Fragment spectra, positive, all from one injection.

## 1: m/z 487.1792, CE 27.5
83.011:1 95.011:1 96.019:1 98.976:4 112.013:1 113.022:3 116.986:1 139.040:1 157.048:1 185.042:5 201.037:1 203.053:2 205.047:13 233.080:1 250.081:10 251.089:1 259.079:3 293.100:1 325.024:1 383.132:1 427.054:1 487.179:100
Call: C20H32NaO12+; most likely C20H32O12 as [M+Na]+. No structure assigned.
Annotated peaks: 487.179 C20H32NaO12+ precursor | 383.132 C16H24NaO9+ | 293.100 C13H18NaO6+ | 259.079 C9H16NaO7+ | 251.089 C11H16NaO5+ | 250.081 C11H15NaO5+• | 205.047 C9H10NaO4+ | 203.053 C6H12NaO6+ | 201.037 C6H10NaO6+ | 185.042 C6H10NaO5+ | 157.048 C5H10NaO4+ | 139.040 C7H7O3+ | 113.022 C3H6NaO3+ | 95.011 C3H4NaO2+ | 83.011 C2H4NaO2+

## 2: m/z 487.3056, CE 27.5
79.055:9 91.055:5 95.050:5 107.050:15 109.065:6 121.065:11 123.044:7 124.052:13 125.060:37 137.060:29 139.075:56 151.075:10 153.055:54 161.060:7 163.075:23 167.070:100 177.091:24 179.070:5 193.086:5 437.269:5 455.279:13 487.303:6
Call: Composition C29H43O6+; not identified further. Likely class: Phenols.
Annotated peaks: 487.303 C29H43O6+ precursor | 455.279 C28H39O5+ loss of CH4O | 437.269 C28H37O4+ loss of CH6O2 | 193.086 C11H13O3+ | 179.070 C10H11O3+ | 177.091 C11H13O2+ | 167.070 C9H11O3+ | 163.075 C10H11O2+ | 161.060 C10H9O2+ | 153.055 C8H9O3+ | 151.075 C9H11O2+ | 139.075 C8H11O2+ | 137.060 C8H9O2+ | 125.060 C7H9O2+ | 124.052 C7H8O2+• | 123.044 C7H7O2+ | 121.065 C8H9O+ | 109.065 C7H9O+ | 107.050 C7H7O+ | 95.050 C6H7O+ | 91.055 C7H7+ | 79.055 C6H7+

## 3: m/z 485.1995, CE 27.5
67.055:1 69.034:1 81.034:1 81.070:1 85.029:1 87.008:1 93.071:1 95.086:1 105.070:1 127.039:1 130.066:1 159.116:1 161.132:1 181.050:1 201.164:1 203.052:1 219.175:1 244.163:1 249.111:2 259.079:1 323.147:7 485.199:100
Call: C21H34NaO11+; most likely C21H34O11 as [M+Na]+. No structure assigned.
Annotated peaks: 485.199 C21H34NaO11+ precursor | 323.147 C15H24NaO6+ | 259.079 C9H16NaO7+ | 249.111 C12H18NaO4+ | 219.175 C15H23O+ | 203.052 C6H12NaO6+ | 201.164 C15H21+ | 181.050 C9H9O4+ | 161.132 C12H17+ | 159.116 C12H15+ | 127.039 C6H7O3+ | 105.070 C8H9+ | 95.086 C7H11+ | 93.071 C7H9+ | 87.008 C3H3O3+ | 85.029 C4H5O2+ | 81.070 C6H9+ | 81.034 C5H5O+ | 69.034 C4H5O+ | 67.055 C5H7+

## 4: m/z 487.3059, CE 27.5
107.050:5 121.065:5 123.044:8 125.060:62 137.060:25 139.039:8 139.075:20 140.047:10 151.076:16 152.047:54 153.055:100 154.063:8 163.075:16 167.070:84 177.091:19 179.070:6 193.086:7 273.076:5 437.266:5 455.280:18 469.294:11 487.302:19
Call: Composition C29H43O6+; not identified further.
Annotated peaks: 487.302 C29H43O6+ precursor | 469.294 C29H41O5+ loss of H2O | 455.280 C28H39O5+ loss of CH4O | 273.076 C15H13O5+ | 193.086 C11H13O3+ | 179.070 C10H11O3+ | 177.091 C11H13O2+ | 167.070 C9H11O3+ | 163.075 C10H11O2+ | 153.055 C8H9O3+ | 152.047 C8H8O3+• | 151.076 C9H11O2+ | 140.047 C7H8O3+• | 139.075 C8H11O2+ | 139.039 C7H7O3+ | 137.060 C8H9O2+ | 125.060 C7H9O2+ | 123.044 C7H7O2+ | 121.065 C8H9O+ | 107.050 C7H7O+

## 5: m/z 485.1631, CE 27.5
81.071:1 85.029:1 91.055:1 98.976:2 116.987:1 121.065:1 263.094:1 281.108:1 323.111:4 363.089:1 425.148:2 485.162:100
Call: Composition C20H30NaO12+; not identified further.
Annotated peaks: 485.162 C20H30NaO12+ precursor | 363.089 C12H20NaO11+ | 323.111 C14H20NaO7+ | 121.065 C8H9O+ | 91.055 C7H7+ | 85.029 C4H5O2+ | 81.071 C6H9+
Structure candidates for C20H30O12 [M+Na]+, most likely first: COC(=O)C1=COC(OC2OC(CO)C(O)C(O)C2O)C2C(CO)=CC(OCC(C)O)C12 (9%) | COc1cc(C(OC)C(COC(C)=O)OC2OC(CO)C(O)C(O)C2O)cc(OC)c1O (in silico) (5%) | COc1cc(C(OC)C(O)COC(C)=O)cc(OC)c1OC1OC(CO)C(O)C(O)C1O (in silico) (3%) | none of these (83%)

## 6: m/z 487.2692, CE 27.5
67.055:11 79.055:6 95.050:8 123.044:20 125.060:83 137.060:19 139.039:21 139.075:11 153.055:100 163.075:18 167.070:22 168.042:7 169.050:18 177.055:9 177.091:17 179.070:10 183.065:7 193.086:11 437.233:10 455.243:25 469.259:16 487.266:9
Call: Composition C28H39O7+; not identified further.
Annotated peaks: 487.266 C28H39O7+ precursor | 469.259 C28H37O6+ loss of H2O | 455.243 C27H35O6+ loss of CH4O | 437.233 C27H33O5+ loss of CH6O2 | 193.086 C11H13O3+ | 183.065 C9H11O4+ | 179.070 C10H11O3+ | 177.091 C11H13O2+ | 177.055 C10H9O3+ | 169.050 C8H9O4+ | 167.070 C9H11O3+ | 163.075 C10H11O2+ | 153.055 C8H9O3+ | 139.075 C8H11O2+ | 139.039 C7H7O3+ | 137.060 C8H9O2+ | 125.060 C7H9O2+ | 123.044 C7H7O2+ | 95.050 C6H7O+ | 79.055 C6H7+ | 67.055 C5H7+

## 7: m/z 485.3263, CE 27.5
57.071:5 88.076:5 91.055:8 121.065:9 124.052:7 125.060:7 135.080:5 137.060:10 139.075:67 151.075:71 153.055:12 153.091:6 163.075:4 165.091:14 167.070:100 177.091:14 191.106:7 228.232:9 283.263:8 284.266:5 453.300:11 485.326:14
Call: Composition C30H45O5+; not identified further.
Annotated peaks: 485.326 C30H45O5+ precursor | 453.300 C29H41O4+ loss of CH4O | 283.263 C18H35O2+ | 191.106 C12H15O2+ | 177.091 C11H13O2+ | 167.070 C9H11O3+ | 165.091 C10H13O2+ | 163.075 C10H11O2+ | 153.091 C9H13O2+ | 153.055 C8H9O3+ | 151.075 C9H11O2+ | 139.075 C8H11O2+ | 137.060 C8H9O2+ | 135.080 C9H11O+ | 125.060 C7H9O2+ | 121.065 C8H9O+ | 91.055 C7H7+ | 57.071 C4H9+

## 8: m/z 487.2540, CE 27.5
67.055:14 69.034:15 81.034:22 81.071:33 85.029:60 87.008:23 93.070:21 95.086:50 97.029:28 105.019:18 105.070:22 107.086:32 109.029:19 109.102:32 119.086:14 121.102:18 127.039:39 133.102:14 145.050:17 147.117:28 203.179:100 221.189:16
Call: C24H39O10+; most likely C24H38O10 as [M+H]+. No structure assigned.
Annotated peaks: 221.189 C15H25O+ | 203.179 C15H23+ | 147.117 C11H15+ | 145.050 C6H9O4+ | 133.102 C10H13+ | 127.039 C6H7O3+ | 121.102 C9H13+ | 119.086 C9H11+ | 109.102 C8H13+ | 109.029 C6H5O2+ | 107.086 C8H11+ | 105.070 C8H9+ | 105.019 C3H5O4+ | 97.029 C5H5O2+ | 95.086 C7H11+ | 93.070 C7H9+ | 87.008 C3H3O3+ | 85.029 C4H5O2+ | 81.071 C6H9+ | 81.034 C5H5O+ | 69.034 C4H5O+ | 67.055 C5H7+

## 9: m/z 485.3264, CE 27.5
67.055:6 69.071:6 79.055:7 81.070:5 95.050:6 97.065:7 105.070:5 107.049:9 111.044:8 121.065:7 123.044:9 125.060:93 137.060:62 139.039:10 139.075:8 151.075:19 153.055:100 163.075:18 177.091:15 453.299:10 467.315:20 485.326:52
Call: Composition C30H45O5+; not identified further. Likely class: Phenols.
Annotated peaks: 485.326 C30H45O5+ precursor | 467.315 C30H43O4+ loss of H2O | 453.299 C29H41O4+ loss of CH4O | 177.091 C11H13O2+ | 163.075 C10H11O2+ | 153.055 C8H9O3+ | 151.075 C9H11O2+ | 139.075 C8H11O2+ | 139.039 C7H7O3+ | 137.060 C8H9O2+ | 125.060 C7H9O2+ | 123.044 C7H7O2+ | 121.065 C8H9O+ | 111.044 C6H7O2+ | 107.049 C7H7O+ | 105.070 C8H9+ | 97.065 C6H9O+ | 95.050 C6H7O+ | 81.070 C6H9+ | 79.055 C6H7+ | 69.071 C5H9+ | 67.055 C5H7+

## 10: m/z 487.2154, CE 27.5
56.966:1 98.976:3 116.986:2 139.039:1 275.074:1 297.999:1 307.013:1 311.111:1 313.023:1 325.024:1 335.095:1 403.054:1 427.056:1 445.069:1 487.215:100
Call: No confident match or formula.

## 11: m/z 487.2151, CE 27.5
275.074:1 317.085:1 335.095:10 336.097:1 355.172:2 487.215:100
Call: C21H36NaO11+; most likely C21H36O11 as [M+Na]+. No structure assigned.
Annotated peaks: 487.215 C21H36NaO11+ precursor | 355.172 C16H28NaO7+ | 335.095 C11H20NaO10+ | 317.085 C11H18NaO9+ | 275.074 C9H16NaO8+

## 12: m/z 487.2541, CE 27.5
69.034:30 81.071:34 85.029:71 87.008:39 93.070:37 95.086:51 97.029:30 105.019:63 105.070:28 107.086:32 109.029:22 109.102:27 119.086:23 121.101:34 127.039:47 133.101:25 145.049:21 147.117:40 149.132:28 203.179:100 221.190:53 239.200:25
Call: C24H39O10+; most likely C24H38O10 as [M+H]+. No structure assigned.
Annotated peaks: 239.200 C15H27O2+ | 221.190 C15H25O+ | 203.179 C15H23+ | 149.132 C11H17+ | 147.117 C11H15+ | 145.049 C6H9O4+ | 133.101 C10H13+ | 127.039 C6H7O3+ | 121.101 C9H13+ | 119.086 C9H11+ | 109.102 C8H13+ | 109.029 C6H5O2+ | 107.086 C8H11+ | 105.070 C8H9+ | 105.019 C3H5O4+ | 97.029 C5H5O2+ | 95.086 C7H11+ | 93.070 C7H9+ | 87.008 C3H3O3+ | 85.029 C4H5O2+ | 81.071 C6H9+ | 69.034 C4H5O+

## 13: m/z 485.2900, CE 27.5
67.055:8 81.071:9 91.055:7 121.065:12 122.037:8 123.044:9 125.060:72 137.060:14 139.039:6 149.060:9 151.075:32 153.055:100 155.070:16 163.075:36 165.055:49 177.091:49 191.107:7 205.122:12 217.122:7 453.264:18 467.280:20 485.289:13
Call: Composition C29H41O6+; not identified further.
Annotated peaks: 485.289 C29H41O6+ precursor | 467.280 C29H39O5+ loss of H2O | 453.264 C28H37O5+ loss of CH4O | 217.122 C14H17O2+ | 205.122 C13H17O2+ | 191.107 C12H15O2+ | 177.091 C11H13O2+ | 165.055 C9H9O3+ | 163.075 C10H11O2+ | 155.070 C8H11O3+ | 153.055 C8H9O3+ | 151.075 C9H11O2+ | 149.060 C9H9O2+ | 139.039 C7H7O3+ | 137.060 C8H9O2+ | 125.060 C7H9O2+ | 123.044 C7H7O2+ | 121.065 C8H9O+ | 91.055 C7H7+ | 81.071 C6H9+ | 67.055 C5H7+

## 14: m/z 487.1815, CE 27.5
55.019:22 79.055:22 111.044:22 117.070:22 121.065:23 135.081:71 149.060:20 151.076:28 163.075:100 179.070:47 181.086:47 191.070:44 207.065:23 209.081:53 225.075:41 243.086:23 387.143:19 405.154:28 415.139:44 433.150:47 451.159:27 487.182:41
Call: Ion formula probably C22H31O12+.
Annotated peaks: 487.182 C22H31O12+ precursor | 451.159 C22H27O10+ loss of 2 H2O | 433.150 C22H25O9+ loss of 3 H2O | 415.139 C22H23O8+ loss of H8O4 | 405.154 C21H25O8+ loss of CH6O4 | 387.143 C21H23O7+ | 243.086 C11H15O6+ | 225.075 C11H13O5+ | 209.081 C11H13O4+ | 207.065 C11H11O4+ | 191.070 C11H11O3+ | 181.086 C10H13O3+ | 179.070 C10H11O3+ | 163.075 C10H11O2+ | 151.076 C9H11O2+ | 149.060 C9H9O2+ | 135.081 C9H11O+ | 121.065 C8H9O+ | 117.070 C9H9+ | 111.044 C6H7O2+ | 79.055 C6H7+ | 55.019 C3H3O+

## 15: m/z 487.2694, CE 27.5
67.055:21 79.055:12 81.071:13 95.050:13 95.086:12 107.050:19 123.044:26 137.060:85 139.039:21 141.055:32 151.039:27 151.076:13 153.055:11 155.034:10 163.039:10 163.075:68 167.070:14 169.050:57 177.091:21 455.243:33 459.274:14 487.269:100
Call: Composition C28H39O7+; not identified further.
Annotated peaks: 487.269 C28H39O7+ precursor | 459.274 C27H39O6+ loss of CO | 455.243 C27H35O6+ loss of CH4O | 177.091 C11H13O2+ | 169.050 C8H9O4+ | 167.070 C9H11O3+ | 163.075 C10H11O2+ | 163.039 C9H7O3+ | 155.034 C7H7O4+ | 153.055 C8H9O3+ | 151.076 C9H11O2+ | 151.039 C8H7O3+ | 141.055 C7H9O3+ | 139.039 C7H7O3+ | 137.060 C8H9O2+ | 123.044 C7H7O2+ | 107.050 C7H7O+ | 95.086 C7H11+ | 95.050 C6H7O+ | 81.071 C6H9+ | 79.055 C6H7+ | 67.055 C5H7+

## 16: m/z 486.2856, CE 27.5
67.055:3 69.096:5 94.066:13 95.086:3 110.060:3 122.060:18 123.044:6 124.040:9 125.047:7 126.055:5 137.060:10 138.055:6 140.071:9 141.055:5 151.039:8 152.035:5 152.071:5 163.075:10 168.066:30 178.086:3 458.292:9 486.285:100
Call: Ion formula probably C28H40NO6+.
Annotated peaks: 486.285 C28H40NO6+ precursor | 178.086 C10H12NO2+ | 168.066 C8H10NO3+ | 163.075 C10H11O2+ | 152.071 C8H10NO2+ | 152.035 C7H6NO3+ | 151.039 C8H7O3+ | 141.055 C7H9O3+ | 140.071 C7H10NO2+ | 138.055 C7H8NO2+ | 137.060 C8H9O2+ | 126.055 C6H8NO2+ | 125.047 C6H7NO2+• | 124.040 C6H6NO2+ | 123.044 C7H7O2+ | 122.060 C7H8NO+ | 110.060 C6H8NO+ | 95.086 C7H11+ | 94.066 C6H8N+ | 67.055 C5H7+

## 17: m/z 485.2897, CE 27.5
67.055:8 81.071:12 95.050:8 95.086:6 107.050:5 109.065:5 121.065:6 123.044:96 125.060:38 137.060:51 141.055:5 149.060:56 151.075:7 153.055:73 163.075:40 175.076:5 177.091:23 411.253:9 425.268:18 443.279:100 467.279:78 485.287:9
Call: Composition C29H41O6+; not identified further.
Annotated peaks: 485.287 C29H41O6+ precursor | 467.279 C29H39O5+ loss of H2O | 443.279 C27H39O5+ loss of C2H2O | 425.268 C27H37O4+ loss of C2H4O2 | 411.253 C26H35O4+ loss of C3H6O2 | 177.091 C11H13O2+ | 175.076 C11H11O2+ | 163.075 C10H11O2+ | 153.055 C8H9O3+ | 151.075 C9H11O2+ | 149.060 C9H9O2+ | 141.055 C7H9O3+ | 137.060 C8H9O2+ | 125.060 C7H9O2+ | 123.044 C7H7O2+ | 121.065 C8H9O+ | 109.065 C7H9O+ | 107.050 C7H7O+ | 95.086 C7H11+ | 95.050 C6H7O+ | 81.071 C6H9+ | 67.055 C5H7+

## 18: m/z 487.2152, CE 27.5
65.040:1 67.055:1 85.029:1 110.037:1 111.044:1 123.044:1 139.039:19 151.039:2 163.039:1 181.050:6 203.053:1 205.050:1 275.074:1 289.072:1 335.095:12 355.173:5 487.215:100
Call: C21H36NaO11+; most likely C21H36O11 as [M+Na]+. No structure assigned.
Annotated peaks: 487.215 C21H36NaO11+ precursor | 355.173 C16H28NaO7+ | 335.095 C11H20NaO10+ | 275.074 C9H16NaO8+ | 203.053 C6H12NaO6+ | 181.050 C9H9O4+ | 151.039 C8H7O3+ | 139.039 C7H7O3+ | 123.044 C7H7O2+

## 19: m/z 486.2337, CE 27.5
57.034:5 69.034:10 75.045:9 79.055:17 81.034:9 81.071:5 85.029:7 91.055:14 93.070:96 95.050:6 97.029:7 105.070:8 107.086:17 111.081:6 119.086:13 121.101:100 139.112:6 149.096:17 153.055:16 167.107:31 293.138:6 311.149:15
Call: C23H36NO10+; most likely C23H32O10 as [M+NH4]+. No structure assigned.
Annotated peaks: 311.149 C16H23O6+ | 293.138 C16H21O5+ | 167.107 C10H15O2+ | 153.055 C8H9O3+ | 149.096 C10H13O+ | 139.112 C9H15O+ | 121.101 C9H13+ | 119.086 C9H11+ | 111.081 C7H11O+ | 107.086 C8H11+ | 105.070 C8H9+ | 97.029 C5H5O2+ | 95.050 C6H7O+ | 93.070 C7H9+ | 91.055 C7H7+ | 85.029 C4H5O2+ | 81.071 C6H9+ | 81.034 C5H5O+ | 79.055 C6H7+ | 75.045 C3H7O2+ | 69.034 C4H5O+ | 57.034 C3H5O+

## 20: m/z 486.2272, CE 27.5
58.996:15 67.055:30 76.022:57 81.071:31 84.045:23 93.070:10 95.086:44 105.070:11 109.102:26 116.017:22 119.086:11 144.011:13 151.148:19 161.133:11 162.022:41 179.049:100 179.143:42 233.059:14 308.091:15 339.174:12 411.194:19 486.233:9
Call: C22H36N3O7S+; most likely C22H35N3O7S as [M+H]+. No structure assigned.
Annotated peaks: 486.233 C22H36N3O7S+ precursor | 411.194 C20H31N2O5S+ loss of C2H5NO2 | 339.174 C17H27N2O3S+ | 308.091 C10H18N3O6S+ | 179.143 C12H19O+ | 162.022 C5H8NO3S+ | 161.133 C12H17+ | 151.148 C11H19+ | 144.011 C5H6NO2S+ | 119.086 C9H11+ | 116.017 C4H6NOS+ | 109.102 C8H13+ | 105.070 C8H9+ | 95.086 C7H11+ | 93.070 C7H9+ | 84.045 C4H6NO+ | 81.071 C6H9+ | 76.022 C2H6NS+ | 67.055 C5H7+ | 58.996 C2H3S+
Structure candidates for C22H35N3O7S [M+H]+, most likely first: CCCCCCCC=CC=CC(=O)NC(CCC(=O)NC(CS)C(=O)NCC(=O)O)C(=O)O (in silico) (11%) | CCCCCC=CC=CC(CC=O)SCC(NC(=O)CCC(N)C(=O)O)C(=O)NCC(=O)O (in silico) (3%) | none of these (86%)

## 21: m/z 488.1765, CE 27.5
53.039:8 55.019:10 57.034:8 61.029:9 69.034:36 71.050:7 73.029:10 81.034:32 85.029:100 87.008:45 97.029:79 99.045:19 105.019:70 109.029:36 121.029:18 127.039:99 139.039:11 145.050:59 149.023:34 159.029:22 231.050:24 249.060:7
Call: C21H30NO12+; most likely C21H26O12 as [M+NH4]+. No structure assigned.
Annotated peaks: 249.060 C9H13O8+ | 231.050 C9H11O7+ | 159.029 C6H7O5+ | 149.023 C8H5O3+ | 145.050 C6H9O4+ | 139.039 C7H7O3+ | 127.039 C6H7O3+ | 121.029 C7H5O2+ | 109.029 C6H5O2+ | 105.019 C3H5O4+ | 99.045 C5H7O2+ | 97.029 C5H5O2+ | 87.008 C3H3O3+ | 85.029 C4H5O2+ | 81.034 C5H5O+ | 73.029 C3H5O2+ | 71.050 C4H7O+ | 69.034 C4H5O+ | 61.029 C2H5O2+ | 57.034 C3H5O+ | 55.019 C3H3O+ | 53.039 C4H5+

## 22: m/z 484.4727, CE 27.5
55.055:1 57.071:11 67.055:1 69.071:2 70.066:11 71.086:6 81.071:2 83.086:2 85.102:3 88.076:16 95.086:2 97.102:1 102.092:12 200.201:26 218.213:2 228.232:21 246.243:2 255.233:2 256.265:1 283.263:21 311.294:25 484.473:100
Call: Composition C30H62NO3+; not identified further.
Annotated peaks: 484.473 C30H62NO3+ precursor | 311.294 C20H39O2+ | 283.263 C18H35O2+ | 256.265 C16H34NO+ | 255.233 C16H31O2+ | 246.243 C14H32NO2+ | 228.232 C14H30NO+ | 200.201 C12H26NO+ | 95.086 C7H11+ | 85.102 C6H13+ | 83.086 C6H11+ | 81.071 C6H9+ | 71.086 C5H11+ | 69.071 C5H9+ | 67.055 C5H7+ | 57.071 C4H9+

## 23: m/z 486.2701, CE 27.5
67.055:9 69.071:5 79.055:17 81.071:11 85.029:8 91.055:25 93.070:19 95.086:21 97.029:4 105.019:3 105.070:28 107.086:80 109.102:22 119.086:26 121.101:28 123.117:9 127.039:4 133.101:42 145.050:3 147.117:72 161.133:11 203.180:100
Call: C24H40NO9+; most likely C24H36O9 as [M+NH4]+. No structure assigned. Likely class: Prenol lipids.
Annotated peaks: 203.180 C15H23+ | 161.133 C12H17+ | 147.117 C11H15+ | 133.101 C10H13+ | 123.117 C9H15+ | 121.101 C9H13+ | 119.086 C9H11+ | 109.102 C8H13+ | 107.086 C8H11+ | 105.070 C8H9+ | 95.086 C7H11+ | 93.070 C7H9+ | 91.055 C7H7+ | 85.029 C4H5O2+ | 81.071 C6H9+ | 79.055 C6H7+ | 69.071 C5H9+ | 67.055 C5H7+

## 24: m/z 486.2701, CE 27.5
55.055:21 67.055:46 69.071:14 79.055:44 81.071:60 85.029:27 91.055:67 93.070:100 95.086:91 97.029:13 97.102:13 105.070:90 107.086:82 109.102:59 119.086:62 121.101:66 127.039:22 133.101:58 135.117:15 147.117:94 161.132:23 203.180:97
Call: C24H40NO9+; most likely C24H36O9 as [M+NH4]+. No structure assigned.
Annotated peaks: 203.180 C15H23+ | 161.132 C12H17+ | 147.117 C11H15+ | 135.117 C10H15+ | 133.101 C10H13+ | 127.039 C6H7O3+ | 121.101 C9H13+ | 119.086 C9H11+ | 109.102 C8H13+ | 107.086 C8H11+ | 105.070 C8H9+ | 97.102 C7H13+ | 97.029 C5H5O2+ | 95.086 C7H11+ | 93.070 C7H9+ | 91.055 C7H7+ | 85.029 C4H5O2+ | 81.071 C6H9+ | 79.055 C6H7+ | 69.071 C5H9+ | 67.055 C5H7+ | 55.055 C4H7+

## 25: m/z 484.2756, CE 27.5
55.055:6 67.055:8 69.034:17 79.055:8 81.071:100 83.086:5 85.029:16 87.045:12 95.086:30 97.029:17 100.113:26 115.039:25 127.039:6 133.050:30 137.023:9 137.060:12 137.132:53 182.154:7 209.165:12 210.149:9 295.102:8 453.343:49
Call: Composition C21H42NO11+; not identified further.
Annotated peaks: 295.102 C11H19O9+ | 210.149 C12H20NO2+ | 182.154 C11H20NO+ | 137.132 C10H17+ | 137.060 C8H9O2+ | 137.023 C7H5O3+ | 133.050 C5H9O4+ | 127.039 C6H7O3+ | 115.039 C5H7O3+ | 97.029 C5H5O2+ | 95.086 C7H11+ | 87.045 C4H7O2+ | 85.029 C4H5O2+ | 83.086 C6H11+ | 81.071 C6H9+ | 79.055 C6H7+ | 69.034 C4H5O+ | 67.055 C5H7+ | 55.055 C4H7+

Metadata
Species named by the depositors: Ardisia japonica
Acquired on: Q Exactive
Data set: Reference metabolome of Ardisia japonica, several tissues, redundant spectra removed
